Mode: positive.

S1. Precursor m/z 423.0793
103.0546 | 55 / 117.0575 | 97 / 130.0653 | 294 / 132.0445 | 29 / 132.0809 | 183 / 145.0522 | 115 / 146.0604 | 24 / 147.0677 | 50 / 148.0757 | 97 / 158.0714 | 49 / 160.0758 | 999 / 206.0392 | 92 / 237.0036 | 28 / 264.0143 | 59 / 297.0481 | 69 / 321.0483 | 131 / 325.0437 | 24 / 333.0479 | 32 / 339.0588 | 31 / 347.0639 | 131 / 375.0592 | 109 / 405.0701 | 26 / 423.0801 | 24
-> C14H12FN8O7+ fits the precursor and fragments; [M+H]+ of C14H11FN8O7. Structure not assigned. Retention 7.9 min.
Assigned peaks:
103.0546 C8H7+
130.0653 C9H8N+
132.0809 C9H10N+
148.0757 C9H10NO+
158.0714 C9H8N3+
375.0592 C13H8FN8O5+ loss of CH4O2
423.0801 C14H12FN8O7+ precursor

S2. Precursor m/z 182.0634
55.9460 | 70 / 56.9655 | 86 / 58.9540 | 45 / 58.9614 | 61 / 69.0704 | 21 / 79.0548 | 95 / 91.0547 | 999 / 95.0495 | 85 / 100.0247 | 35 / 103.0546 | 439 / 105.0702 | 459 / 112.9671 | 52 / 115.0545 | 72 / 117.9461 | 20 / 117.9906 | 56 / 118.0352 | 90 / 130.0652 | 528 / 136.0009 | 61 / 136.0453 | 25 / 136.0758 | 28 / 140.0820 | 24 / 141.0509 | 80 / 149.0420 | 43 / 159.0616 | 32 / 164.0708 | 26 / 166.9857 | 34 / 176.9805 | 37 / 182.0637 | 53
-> Likely formula C9H11NOS ([M+H]+, ion C9H12NOS+). Retention 7.9 min.
Possible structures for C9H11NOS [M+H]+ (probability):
N-hydroxy-3-phenylpropanethioamide, ONC(=S)CCc1ccccc1, p=30%
none of these, p=70%
Assigned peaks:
79.0548 C6H7+ loss of C3H5NOS
91.0547 C7H7+ loss of C2H5NOS
95.0495 C6H7O+ loss of C3H5NS
103.0546 C8H7+ loss of CH5NOS
105.0702 C8H9+ loss of CH3NOS
115.0545 C9H7+ loss of H5NOS
130.0652 C9H8N+ loss of H4OS
182.0637 C9H12NOS+ precursor

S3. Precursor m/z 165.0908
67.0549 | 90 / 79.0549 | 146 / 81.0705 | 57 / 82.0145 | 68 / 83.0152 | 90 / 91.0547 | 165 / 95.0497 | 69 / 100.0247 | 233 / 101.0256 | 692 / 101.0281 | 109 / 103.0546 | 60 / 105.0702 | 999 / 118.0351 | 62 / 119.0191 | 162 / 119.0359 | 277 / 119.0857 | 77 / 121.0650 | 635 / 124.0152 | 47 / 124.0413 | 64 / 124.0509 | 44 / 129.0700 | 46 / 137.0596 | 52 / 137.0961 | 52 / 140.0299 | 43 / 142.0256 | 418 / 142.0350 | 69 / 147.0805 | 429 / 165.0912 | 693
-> Ion formula C10H13O2+; adduct and structure open. Possibly formed in the source. Retention 8.0 min.
Assigned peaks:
67.0549 C5H7+ loss of C5H6O2
79.0549 C6H7+ loss of C4H6O2
81.0705 C6H9+ loss of C4H4O2
91.0547 C7H7+ loss of C3H6O2
95.0497 C6H7O+ loss of C4H6O
103.0546 C8H7+ loss of C2H6O2
105.0702 C8H9+ loss of C2H4O2
119.0857 C9H11+ loss of CH2O2
121.0650 C8H9O+ loss of C2H4O
129.0700 C10H9+ loss of 2 H2O
137.0596 C8H9O2+ loss of C2H4
137.0961 C9H13O+ loss of CO
147.0805 C10H11O+ loss of H2O
165.0912 C10H13O2+ precursor

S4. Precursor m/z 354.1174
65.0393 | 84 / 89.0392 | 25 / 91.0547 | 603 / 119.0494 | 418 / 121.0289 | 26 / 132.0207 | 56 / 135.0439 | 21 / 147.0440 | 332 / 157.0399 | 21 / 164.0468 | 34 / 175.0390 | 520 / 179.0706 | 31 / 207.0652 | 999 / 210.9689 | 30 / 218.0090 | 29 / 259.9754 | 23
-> Ion formula C16H20NO8+; adduct and structure open. Retention 8.0 min.
Assigned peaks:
65.0393 C5H5+
91.0547 C7H7+
119.0494 C8H7O+
147.0440 C9H7O2+
175.0390 C10H7O3+ loss of C6H13NO5
207.0652 C11H11O4+ loss of C5H9NO4

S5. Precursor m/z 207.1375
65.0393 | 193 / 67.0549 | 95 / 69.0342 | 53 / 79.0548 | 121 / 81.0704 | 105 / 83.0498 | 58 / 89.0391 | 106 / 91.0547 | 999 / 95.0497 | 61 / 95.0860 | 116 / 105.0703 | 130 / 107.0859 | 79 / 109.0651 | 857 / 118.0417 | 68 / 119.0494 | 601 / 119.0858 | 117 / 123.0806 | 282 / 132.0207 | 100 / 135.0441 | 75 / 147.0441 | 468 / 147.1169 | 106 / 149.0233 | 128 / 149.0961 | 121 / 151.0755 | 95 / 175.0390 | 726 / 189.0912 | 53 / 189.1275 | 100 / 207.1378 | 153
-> Ion formula C13H19O2+; adduct and structure open. Retention 8.0 min.
Assigned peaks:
65.0393 C5H5+ loss of C8H14O2
67.0549 C5H7+ loss of C8H12O2
69.0342 C4H5O+ loss of C9H14O
79.0548 C6H7+ loss of C7H12O2
81.0704 C6H9+ loss of C7H10O2
83.0498 C5H7O+ loss of C8H12O
89.0391 C7H5+ loss of C6H14O2
91.0547 C7H7+ loss of C6H12O2
95.0497 C6H7O+ loss of C7H12O
95.0860 C7H11+ loss of C6H8O2
105.0703 C8H9+ loss of C5H10O2
107.0859 C8H11+ loss of C5H8O2
109.0651 C7H9O+ loss of C6H10O
119.0494 C8H7O+ loss of C5H12O
119.0858 C9H11+ loss of C4H8O2
123.0806 C8H11O+ loss of C5H8O
135.0441 C8H7O2+ loss of C5H12
147.1169 C11H15+ loss of C2H4O2
149.0961 C10H13O+ loss of C3H6O
151.0755 C9H11O2+ loss of C4H8
189.1275 C13H17O+ loss of H2O
207.1378 C13H19O2+ precursor

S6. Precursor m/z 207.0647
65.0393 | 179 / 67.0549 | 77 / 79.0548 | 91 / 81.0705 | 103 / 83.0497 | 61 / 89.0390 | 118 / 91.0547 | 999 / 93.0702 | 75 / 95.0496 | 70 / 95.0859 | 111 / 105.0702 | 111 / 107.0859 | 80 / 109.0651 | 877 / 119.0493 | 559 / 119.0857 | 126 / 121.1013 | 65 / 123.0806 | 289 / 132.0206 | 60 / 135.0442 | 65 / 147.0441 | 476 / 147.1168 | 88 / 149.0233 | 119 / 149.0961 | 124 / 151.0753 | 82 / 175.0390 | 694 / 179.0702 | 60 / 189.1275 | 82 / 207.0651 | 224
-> Ion formula C11H11O4+; adduct and structure open. Retention 8.0 min.
Assigned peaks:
65.0393 C5H5+ loss of C6H6O4
67.0549 C5H7+ loss of C6H4O4
79.0548 C6H7+ loss of C5H4O4
83.0497 C5H7O+ loss of C6H4O3
89.0390 C7H5+ loss of C4H6O4
91.0547 C7H7+ loss of C4H4O4
93.0702 C7H9+ loss of C4H2O4
95.0496 C6H7O+ loss of C5H4O3
105.0702 C8H9+ loss of C3H2O4
107.0859 C8H11+ loss of C3O4
109.0651 C7H9O+ loss of C4H2O3
119.0493 C8H7O+ loss of C3H4O3
119.0857 C9H11+ loss of C2O4
123.0806 C8H11O+ loss of C3O3
135.0442 C8H7O2+ loss of C3H4O2
147.0441 C9H7O2+ loss of C2H4O2
149.0233 C8H5O3+ loss of C3H6O
151.0753 C9H11O2+ loss of C2O2
175.0390 C10H7O3+ loss of CH4O
179.0702 C10H11O3+ loss of CO
207.0651 C11H11O4+ precursor

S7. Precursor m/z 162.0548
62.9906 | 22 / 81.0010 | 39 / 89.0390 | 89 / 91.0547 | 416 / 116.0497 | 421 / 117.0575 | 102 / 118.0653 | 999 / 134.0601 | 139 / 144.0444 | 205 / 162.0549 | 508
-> C9H7NO2, seen as [M+H]+. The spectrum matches Indole-3-carboxylic acid, O=C(O)c1c[nH]c2ccccc12 (MSI level 2). Retention 8.0 min.
Assigned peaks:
89.0390 C7H5+ loss of C2H3NO2
91.0547 C7H7+ loss of C2HNO2
116.0497 C8H6N+ loss of CH2O2
117.0575 C8H7N+•
118.0653 C8H8N+ loss of CO2
134.0601 C8H8NO+ loss of CO
144.0444 C9H6NO+ loss of H2O
162.0549 C9H8NO2+ precursor

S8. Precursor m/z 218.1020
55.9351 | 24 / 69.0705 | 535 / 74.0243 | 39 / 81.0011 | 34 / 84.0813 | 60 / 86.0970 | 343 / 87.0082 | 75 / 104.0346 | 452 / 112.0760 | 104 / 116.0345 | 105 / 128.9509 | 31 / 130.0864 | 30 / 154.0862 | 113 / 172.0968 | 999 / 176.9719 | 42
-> Likely formula C9H15NO5 ([M+H]+, ion C9H16NO5+). Class: Carboxylic acids and derivatives. Retention 8.0 min.
Possible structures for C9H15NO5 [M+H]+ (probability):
2-[(2-carboxyacetyl)amino]-3-methylpentanoic acid, CCC(C)C(NC(=O)CC(=O)O)C(=O)O (in silico), p=19%
none of these, p=81%
Assigned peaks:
69.0705 C5H9+ loss of C4H7NO5
84.0813 C5H10N+ loss of C4H6O5
86.0970 C5H12N+ loss of C4H4O5
87.0082 C3H3O3+ loss of C6H13NO2
104.0346 C3H6NO3+ loss of C6H10O2
112.0760 C6H10NO+ loss of C3H6O4
116.0345 C4H6NO3+ loss of C5H10O2
154.0862 C8H12NO2+ loss of CH2O2 + H2O
172.0968 C8H14NO3+ loss of CH2O2

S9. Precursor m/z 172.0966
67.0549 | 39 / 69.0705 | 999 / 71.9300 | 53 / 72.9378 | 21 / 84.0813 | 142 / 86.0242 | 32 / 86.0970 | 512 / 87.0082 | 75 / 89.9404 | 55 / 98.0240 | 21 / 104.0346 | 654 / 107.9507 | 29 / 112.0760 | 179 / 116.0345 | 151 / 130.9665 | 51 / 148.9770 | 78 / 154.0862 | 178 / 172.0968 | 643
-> Ion formula C8H14NO3+; adduct and structure open. Possibly formed in the source. Retention 8.0 min.
Assigned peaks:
69.0705 C5H9+ loss of C3H5NO3
84.0813 C5H10N+ loss of C3H4O3
86.0970 C5H12N+ loss of C3H2O3
87.0082 C3H3O3+ loss of C5H11N
104.0346 C3H6NO3+ loss of C5H8
112.0760 C6H10NO+ loss of C2H4O2
116.0345 C4H6NO3+ loss of C4H8
154.0862 C8H12NO2+ loss of H2O
172.0968 C8H14NO3+ precursor

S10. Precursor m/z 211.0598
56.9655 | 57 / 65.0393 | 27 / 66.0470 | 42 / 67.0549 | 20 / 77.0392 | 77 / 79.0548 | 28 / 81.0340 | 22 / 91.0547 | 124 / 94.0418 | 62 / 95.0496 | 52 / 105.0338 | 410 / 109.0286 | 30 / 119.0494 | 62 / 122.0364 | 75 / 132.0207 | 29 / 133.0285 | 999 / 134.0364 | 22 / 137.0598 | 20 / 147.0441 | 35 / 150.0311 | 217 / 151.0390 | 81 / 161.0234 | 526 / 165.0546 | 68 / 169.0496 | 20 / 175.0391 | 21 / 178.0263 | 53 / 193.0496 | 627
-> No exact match. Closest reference: IsoFerulic acid, COc1ccc(C=CC(=O)O)cc1O ([M+H]+ 195.0652), shifted by +15.9949 (+O). Formula C10H10O5, [M+H]+. Reads as an extra oxygen (hydroxylated or oxidized form). The formula is firmer than the structure. Retention 8.1 min.
Assigned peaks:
77.0392 C6H5+ loss of C4H6O5
91.0547 C7H7+ loss of C3H4O5
105.0338 C7H5O+ loss of C3H6O4
109.0286 C6H5O2+ loss of C4H6O3
119.0494 C8H7O+ loss of C2H4O4
133.0285 C8H5O2+ loss of C2H6O3
137.0598 C8H9O2+ loss of C2H2O3
147.0441 C9H7O2+ loss of CH2O2 + H2O
150.0311 C8H6O3+•
151.0390 C8H7O3+ loss of C2H4O2
161.0234 C9H5O3+ loss of CH6O2
165.0546 C9H9O3+ loss of CH2O2
193.0496 C10H9O4+ loss of H2O

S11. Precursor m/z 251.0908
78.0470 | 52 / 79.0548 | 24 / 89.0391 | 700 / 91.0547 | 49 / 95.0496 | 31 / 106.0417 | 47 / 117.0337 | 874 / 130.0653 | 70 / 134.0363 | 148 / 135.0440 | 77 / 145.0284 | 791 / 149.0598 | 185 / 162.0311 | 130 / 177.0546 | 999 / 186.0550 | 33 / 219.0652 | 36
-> Likely formula C13H14O5 ([M+H]+, ion C13H15O5+). Class: Cinnamic acids and derivatives. Retention 8.1 min.
Possible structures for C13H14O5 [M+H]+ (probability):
COC(=O)C=Cc1ccc(OC(C)=O)c(OC)c1, p=6%
2-oxopropyl 3-(4-hydroxy-3-methoxyphenyl)prop-2-enoate, COc1cc(C=CC(=O)OCC(C)=O)ccc1O, p=4%
COc1cc(C=CC(=O)OCC2CO2)ccc1O, p=4%
none of these, p=86%
Assigned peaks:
89.0391 C7H5+ loss of C6H10O5
91.0547 C7H7+ loss of C6H8O5
117.0337 C8H5O+ loss of C5H10O4
134.0363 C8H6O2+•
135.0440 C8H7O2+ loss of C5H8O3
145.0284 C9H5O2+ loss of C4H10O3
149.0598 C9H9O2+ loss of C4H6O3
162.0311 C9H6O3+•
177.0546 C10H9O3+ loss of C3H6O2

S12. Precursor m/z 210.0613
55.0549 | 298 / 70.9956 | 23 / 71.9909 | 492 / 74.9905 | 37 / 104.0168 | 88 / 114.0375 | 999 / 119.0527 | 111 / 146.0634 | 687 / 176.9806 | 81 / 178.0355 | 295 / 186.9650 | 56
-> Likely formula C7H15NO2S2 ([M+H]+, ion C7H16NO2S2+). Retention 8.1 min.
Assigned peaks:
55.0549 C4H7+ loss of C3H9NO2S2
71.9909 C2H2NS+ loss of C5H14O2S
104.0168 C3H6NOS+ loss of C4H10OS
114.0375 C5H8NS+ loss of C2H8O2S
119.0527 C5H11OS+ loss of C2H5NOS
146.0634 C6H12NOS+ loss of CH4OS
178.0355 C6H12NOS2+ loss of CH4O

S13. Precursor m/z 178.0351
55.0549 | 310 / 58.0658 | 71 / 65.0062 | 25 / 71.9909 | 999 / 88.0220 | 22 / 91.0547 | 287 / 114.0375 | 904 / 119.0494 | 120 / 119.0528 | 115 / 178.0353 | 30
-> C6H11NOS2, seen as [M+H]+. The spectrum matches sulforaphane, CS(=O)CCCCN=C=S (MSI level 2). Belongs to Organosulfur compounds / Sulfoxides. May be an in-source fragment of S12. Retention 8.1 min.
Assigned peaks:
55.0549 C4H7+ loss of C2H5NOS2
65.0062 CH5OS+ loss of C5H7NS
71.9909 C2H2NS+ loss of C4H10OS
114.0375 C5H8NS+ (*CCCCN=C=S)
119.0528 C5H11OS+ (*CCCCS(C)=O)
178.0353 C6H12NOS2+ precursor

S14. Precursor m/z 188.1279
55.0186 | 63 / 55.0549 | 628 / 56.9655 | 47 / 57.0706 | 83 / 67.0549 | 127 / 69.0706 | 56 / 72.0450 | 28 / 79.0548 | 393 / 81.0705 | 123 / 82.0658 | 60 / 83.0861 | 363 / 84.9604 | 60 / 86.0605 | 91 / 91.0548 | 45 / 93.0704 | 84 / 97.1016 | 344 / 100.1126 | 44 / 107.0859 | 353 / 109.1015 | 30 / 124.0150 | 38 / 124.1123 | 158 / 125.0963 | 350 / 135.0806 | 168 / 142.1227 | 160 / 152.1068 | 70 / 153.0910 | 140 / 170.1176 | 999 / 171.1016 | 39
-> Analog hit: Azelaic acid | O=C(O)CCCCCCCC(=O)O | [M+H]+ | delta -0.9840 | +HN -O. So [M+H]+ of C9H17NO3. The formula is firmer than the structure. Retention 8.2 min.
Assigned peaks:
55.0186 C3H3O+ loss of C6H15NO2
55.0549 C4H7+ loss of C5H11NO3
57.0706 C4H9+ loss of C5H9NO3
67.0549 C5H7+ loss of C4H11NO3
69.0706 C5H9+ loss of C4H9NO3
79.0548 C6H7+ loss of C3H11NO3
81.0705 C6H9+ loss of C3H9NO3
82.0658 C5H8N+ loss of C4H10O3
83.0861 C6H11+ loss of C3H7NO3
86.0605 C4H8NO+ loss of C5H10O2
91.0548 C7H7+ loss of C2H11NO3
93.0704 C7H9+ loss of C2H9NO3
97.1016 C7H13+ loss of C2H5NO3
100.1126 C6H14N+ loss of C3H4O3
107.0859 C8H11+ loss of CH7NO3
124.1123 C8H14N+ loss of CH2O2 + H2O
125.0963 C8H13O+ loss of CH5NO2
135.0806 C9H11O+ loss of 2 H2O + NH3
142.1227 C8H16NO+ loss of CH2O2
152.1068 C9H14NO+ loss of 2 H2O
153.0910 C9H13O2+ loss of H2O + NH3
170.1176 C9H16NO2+ loss of H2O
171.1016 C9H15O3+ loss of NH3

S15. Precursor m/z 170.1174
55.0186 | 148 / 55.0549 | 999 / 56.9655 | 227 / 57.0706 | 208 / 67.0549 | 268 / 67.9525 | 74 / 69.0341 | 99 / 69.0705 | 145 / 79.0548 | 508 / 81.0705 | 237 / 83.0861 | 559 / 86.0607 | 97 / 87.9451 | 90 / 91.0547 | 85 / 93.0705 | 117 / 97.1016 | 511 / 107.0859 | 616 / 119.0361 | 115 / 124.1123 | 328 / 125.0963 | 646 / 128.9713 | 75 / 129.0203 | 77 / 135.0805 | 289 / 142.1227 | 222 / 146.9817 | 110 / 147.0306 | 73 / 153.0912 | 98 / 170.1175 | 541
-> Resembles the [M+H-H2O]+ spectrum of Azelaic acid (O=C(O)CCCCCCCC(=O)O, m/z 171.1016); the precursor differs by +HN -O. Ion formula C9H16NO2+. The link is tentative. Co-elutes with S14, which gives this ion as a fragment: possibly formed in the source. Retention 8.2 min.
Assigned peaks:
55.0186 C3H3O+ loss of C6H13NO
55.0549 C4H7+ loss of C5H9NO2
67.0549 C5H7+ loss of C4H9NO2
69.0341 C4H5O+ loss of C5H11NO
69.0705 C5H9+ loss of C4H7NO2
79.0548 C6H7+ loss of C3H9NO2
81.0705 C6H9+ loss of C3H7NO2
83.0861 C6H11+ loss of C3H5NO2
86.0607 C4H8NO+ loss of C5H8O
91.0547 C7H7+ loss of C2H9NO2
93.0705 C7H9+ loss of C2H7NO2
97.1016 C7H13+ loss of C2H3NO2
107.0859 C8H11+ loss of CH5NO2
124.1123 C8H14N+ loss of CH2O2
125.0963 C8H13O+ loss of CH3NO
135.0805 C9H11O+ loss of H2O + NH3
170.1175 C9H16NO2+ precursor

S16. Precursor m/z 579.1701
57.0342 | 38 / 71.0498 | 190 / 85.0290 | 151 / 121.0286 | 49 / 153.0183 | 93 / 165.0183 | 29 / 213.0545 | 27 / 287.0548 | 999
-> [M+H]+, C27H30O14, CC1OC(Oc2cc(O)c3c(=O)c(OC4OC(C)C(O)C(O)C4O)c(-c4ccc(O)cc4)oc3c2)C(O)C(O)C1O, Kaempferitrin [level 2] Regioisomers cannot be ruled out by MS2. Belongs to Phenylpropanoids and polyketides > Flavonoids. Retention 8.2 min.
Assigned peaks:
57.0342 C3H5O+
71.0498 C4H7O+
85.0290 C4H5O2+
121.0286 C7H5O2+
153.0183 C7H5O4+
165.0183 C8H5O4+
287.0548 C15H11O6+

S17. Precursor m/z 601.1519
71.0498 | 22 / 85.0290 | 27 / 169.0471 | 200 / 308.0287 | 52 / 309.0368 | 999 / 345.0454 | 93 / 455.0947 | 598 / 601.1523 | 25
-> Kaempferitrin, CC1OC(Oc2cc(O)c3c(=O)c(OC4OC(C)C(O)C(O)C4O)c(-c4ccc(O)cc4)oc3c2)C(O)C(O)C1O or a close isomer (C27H30O14, [M+Na]+). Retention 8.2 min.
Possible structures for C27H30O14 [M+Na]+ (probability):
Kaempferitrin, CC1OC(Oc2cc(O)c3c(=O)c(OC4OC(C)C(O)C(O)C4O)c(-c4ccc(O)cc4)oc3c2)C(O)C(O)C1O, p=19%
CC(O)C1OC(Oc2c(-c3ccc(O)cc3)oc3cc(OC4OC(C)C(O)C(O)C4O)cc(O)c3c2=O)C(O)C1O, p=4%
none of these, p=77%
Assigned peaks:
169.0471 C6H10NaO4+
309.0368 C15H10NaO6+
455.0947 C21H20NaO10+ loss of C6H10O4
601.1523 C27H30NaO14+ precursor

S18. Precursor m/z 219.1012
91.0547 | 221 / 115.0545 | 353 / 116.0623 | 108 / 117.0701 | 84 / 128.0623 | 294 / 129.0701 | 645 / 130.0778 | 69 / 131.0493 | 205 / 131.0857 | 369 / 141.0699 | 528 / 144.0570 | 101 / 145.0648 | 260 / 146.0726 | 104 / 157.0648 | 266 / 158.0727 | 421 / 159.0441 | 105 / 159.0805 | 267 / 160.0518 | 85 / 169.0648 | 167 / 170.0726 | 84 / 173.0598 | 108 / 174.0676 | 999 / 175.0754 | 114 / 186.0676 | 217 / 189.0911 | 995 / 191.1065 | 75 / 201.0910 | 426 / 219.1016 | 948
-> Ion formula C13H15O3+; adduct and structure open. Retention 8.2 min.
Assigned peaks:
91.0547 C7H7+ loss of C6H8O3
115.0545 C9H7+ loss of C4H8O3
116.0623 C9H8+•
117.0701 C9H9+ loss of C4H6O3
128.0623 C10H8+•
129.0701 C10H9+ loss of C3H6O3
131.0493 C9H7O+ loss of C4H8O2
131.0857 C10H11+ loss of C3H4O3
141.0699 C11H9+ loss of C2H6O3
144.0570 C10H8O+•
145.0648 C10H9O+ loss of C3H6O2
146.0726 C10H10O+•
157.0648 C11H9O+ loss of C2H6O2
158.0727 C11H10O+•
159.0441 C10H7O2+ loss of C3H8O
159.0805 C11H11O+ loss of C2H4O2
169.0648 C12H9O+ loss of CH6O2
173.0598 C11H9O2+ loss of C2H6O
174.0676 C11H10O2+•
175.0754 C11H11O2+ loss of C2H4O
186.0676 C12H10O2+•
189.0911 C12H13O2+ loss of CH2O
191.1065 C12H15O2+ loss of CO
201.0910 C13H13O2+ loss of H2O
219.1016 C13H15O3+ precursor

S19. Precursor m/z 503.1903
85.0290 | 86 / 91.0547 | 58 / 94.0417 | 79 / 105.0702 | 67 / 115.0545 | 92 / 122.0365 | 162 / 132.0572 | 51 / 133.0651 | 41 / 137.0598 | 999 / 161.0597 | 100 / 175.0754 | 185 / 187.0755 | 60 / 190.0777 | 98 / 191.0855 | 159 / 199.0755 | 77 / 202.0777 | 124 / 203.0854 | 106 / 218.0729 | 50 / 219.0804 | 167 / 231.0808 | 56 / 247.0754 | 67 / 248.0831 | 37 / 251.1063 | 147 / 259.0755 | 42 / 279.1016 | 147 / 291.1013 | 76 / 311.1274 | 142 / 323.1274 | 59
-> Ion formula C26H31O10+; adduct and structure open. Class: 2-arylbenzofuran flavonoids. Retention 8.2 min.
Assigned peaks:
85.0290 C4H5O2+
91.0547 C7H7+
105.0702 C8H9+
115.0545 C9H7+
122.0365 C7H6O2+•
133.0651 C9H9O+
137.0598 C8H9O2+
161.0597 C10H9O2+
175.0754 C11H11O2+
187.0755 C12H11O2+
191.0855 C15H11+
199.0755 C13H11O2+
202.0777 C16H10+•
203.0854 C16H11+
219.0804 C16H11O+
231.0808 C17H11O+
247.0754 C17H11O2+
259.0755 C18H11O2+
279.1016 C18H15O3+
291.1013 C19H15O3+
311.1274 C19H19O4+ loss of C7H12O6
323.1274 C20H19O4+ loss of C6H12O6

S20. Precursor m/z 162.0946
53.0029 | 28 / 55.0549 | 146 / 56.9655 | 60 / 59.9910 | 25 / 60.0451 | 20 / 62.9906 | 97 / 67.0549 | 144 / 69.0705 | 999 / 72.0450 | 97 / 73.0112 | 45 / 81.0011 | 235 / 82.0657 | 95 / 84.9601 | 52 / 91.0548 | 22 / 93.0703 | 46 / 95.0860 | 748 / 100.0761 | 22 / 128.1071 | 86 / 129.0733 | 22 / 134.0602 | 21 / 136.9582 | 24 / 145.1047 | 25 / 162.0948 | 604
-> Ion formula C7H16NOS+; adduct and structure open. Retention 8.3 min.
Assigned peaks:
55.0549 C4H7+ loss of C3H9NOS
62.9906 CH3OS+ loss of C6H13N
67.0549 C5H7+ loss of C2H9NOS
69.0705 C5H9+ loss of C2H7NOS
72.0450 C3H6NO+ loss of C4H10S
73.0112 C3H5S+ loss of C4H11NO
82.0657 C5H8N+ loss of C2H8OS
93.0703 C7H9+ loss of H7NOS
95.0860 C7H11+ loss of H5NOS
128.1071 C7H14NO+ loss of H2S
162.0948 C7H16NOS+ precursor

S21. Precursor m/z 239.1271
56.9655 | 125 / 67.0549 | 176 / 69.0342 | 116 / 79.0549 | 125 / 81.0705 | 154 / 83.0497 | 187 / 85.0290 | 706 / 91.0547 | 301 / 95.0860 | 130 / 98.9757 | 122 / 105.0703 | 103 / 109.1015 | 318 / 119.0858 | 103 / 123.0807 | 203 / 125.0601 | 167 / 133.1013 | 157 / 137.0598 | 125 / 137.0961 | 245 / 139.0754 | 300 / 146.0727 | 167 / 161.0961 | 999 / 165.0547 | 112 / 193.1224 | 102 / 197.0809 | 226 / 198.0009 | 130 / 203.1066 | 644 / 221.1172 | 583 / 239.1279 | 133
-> Likely formula C13H18O4 ([M+H]+, ion C13H19O4+). Retention 8.4 min.
Assigned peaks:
67.0549 C5H7+ loss of C8H12O4
69.0342 C4H5O+ loss of C9H14O3
79.0549 C6H7+ loss of C7H12O4
81.0705 C6H9+ loss of C7H10O4
83.0497 C5H7O+ loss of C8H12O3
85.0290 C4H5O2+ loss of C9H14O2
91.0547 C7H7+ loss of C6H12O4
95.0860 C7H11+ loss of C6H8O4
105.0703 C8H9+ loss of C5H10O4
109.1015 C8H13+ loss of C5H6O4
119.0858 C9H11+ loss of C4H8O4
123.0807 C8H11O+ loss of C5H8O3
125.0601 C7H9O2+ loss of C6H10O2
133.1013 C10H13+ loss of C3H6O4
137.0598 C8H9O2+ loss of C5H10O2
137.0961 C9H13O+ loss of C4H6O3
139.0754 C8H11O2+ loss of C5H8O2
146.0727 C10H10O+•
161.0961 C11H13O+ loss of C2H6O3
165.0547 C9H9O3+ loss of C4H10O
193.1224 C12H17O2+ loss of CH2O2
197.0809 C10H13O4+ loss of C3H6
203.1066 C13H15O2+ loss of 2 H2O
221.1172 C13H17O3+ loss of H2O
239.1279 C13H19O4+ precursor

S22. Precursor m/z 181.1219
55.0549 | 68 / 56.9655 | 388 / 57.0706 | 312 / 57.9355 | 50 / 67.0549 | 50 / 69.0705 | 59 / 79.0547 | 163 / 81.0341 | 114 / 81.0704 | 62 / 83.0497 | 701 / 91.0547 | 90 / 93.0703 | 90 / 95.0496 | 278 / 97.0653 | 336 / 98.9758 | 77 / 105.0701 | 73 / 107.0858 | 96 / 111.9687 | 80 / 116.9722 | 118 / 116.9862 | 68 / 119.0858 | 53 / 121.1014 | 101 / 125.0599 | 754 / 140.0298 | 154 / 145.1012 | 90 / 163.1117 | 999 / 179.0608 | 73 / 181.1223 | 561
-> Ion formula C11H17O2+; adduct and structure open. Retention 8.4 min.
Assigned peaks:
55.0549 C4H7+ loss of C7H10O2
57.0706 C4H9+ loss of C7H8O2
67.0549 C5H7+ loss of C6H10O2
69.0705 C5H9+ loss of C6H8O2
79.0547 C6H7+ loss of C5H10O2
81.0341 C5H5O+ loss of C6H12O
81.0704 C6H9+ loss of C5H8O2
83.0497 C5H7O+ loss of C6H10O
91.0547 C7H7+ loss of C4H10O2
93.0703 C7H9+ loss of C4H8O2
95.0496 C6H7O+ loss of C5H10O
97.0653 C6H9O+ loss of C5H8O
105.0701 C8H9+ loss of C3H8O2
107.0858 C8H11+ loss of C3H6O2
119.0858 C9H11+ loss of C2H6O2
121.1014 C9H13+ loss of C2H4O2
125.0599 C7H9O2+ loss of C4H8
145.1012 C11H13+ loss of 2 H2O
163.1117 C11H15O+ loss of H2O
181.1223 C11H17O2+ precursor

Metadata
Species: Arabidopsis thaliana
MS platform: Q Exactive
Extract: methanol-water (1:1)
Method: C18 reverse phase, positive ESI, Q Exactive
Time: 1 h after wounding
Setting: far-red enriched light
Treatment: wounding
Genotype: sulfotransferase 2a mutant
Material: leaves
Project: Athaliana WT mutant 0-6h positive mode
